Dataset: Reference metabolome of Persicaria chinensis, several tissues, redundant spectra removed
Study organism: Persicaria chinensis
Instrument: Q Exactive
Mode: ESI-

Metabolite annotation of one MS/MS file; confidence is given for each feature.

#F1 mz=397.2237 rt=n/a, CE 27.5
97.0661 5 C6H9O-
111.0818 5 C7H11O-
221.1915 71 C15H25O-
222.1949 6
237.2225 4 C16H29O-
265.1823 7 C16H25O3-
265.2169 10 C17H29O2-
293.1766 100 C17H25O4-
293.2115 8
294.1798 10
321.2078 14 C19H29O4- (loss of C2H4O3)
Ion C21H33O7-, likely [M-H]- of C21H34O7; structure open. (p = 0.95)

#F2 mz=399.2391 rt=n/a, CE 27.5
55.0188 4
57.0344 5 C3H5O-
59.0139 100 C2H3O2-
71.0139 94 C3H3O2-
72.9929 5 C2HO3-
73.0295 11 C3H5O2-
83.0139 6 C4H3O2-
85.0296 27 C4H5O2-
87.0089 4
89.0245 88 C3H5O3-
95.0141 5 C5H3O2-
99.0091 3
101.0246 56 C4H5O3-
113.0247 40 C5H5O3-
119.0352 33 C4H7O4-
125.0244 3
143.0351 4 C6H7O4-
159.0295 3
161.0456 11 C6H9O5-
179.0564 3
Ion C21H35O7-, likely [M-H]- of C21H36O7; structure open. Likely class: Prenol lipids. (p = 0.97)

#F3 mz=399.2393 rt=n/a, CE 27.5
55.0188 5 C3H3O-
57.0345 5 C3H5O-
58.0060 4
59.0138 57 C2H3O2-
71.0139 100 C3H3O2-
72.9931 5 C2HO3-
73.0295 21 C3H5O2-
83.0139 9 C4H3O2-
85.0296 35 C4H5O2-
87.0089 6 C3H3O3-
89.0245 43 C3H5O3-
95.0140 7 C5H3O2-
99.0089 8 C4H3O3-
101.0245 59 C4H5O3-
113.0246 37 C5H5O3-
119.0352 17 C4H7O4-
143.0354 4 C6H7O4-
149.1337 4 C11H17-
159.0299 6 C6H7O5-
159.0664 11 C7H11O4-
161.0458 28 C6H9O5-
399.2380 3 C21H35O7- precursor
Ion C21H35O7-, likely [M-H]- of C21H36O7; structure open. Likely class: Prenol lipids. (p = 0.98)

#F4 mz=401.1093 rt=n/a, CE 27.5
93.0347 48 C6H5O-
137.0246 100 C7H5O3-
138.0280 4
263.0774 5 C10H15O8-
The ion is C17H21O11-. (p = 1.00)

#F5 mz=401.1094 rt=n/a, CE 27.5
93.0347 46 C6H5O-
125.0246 5 C6H5O3-
137.0246 100 C7H5O3-
138.0280 4
263.0774 5 C10H15O8-
The ion is C17H21O11-. (p = 1.00)
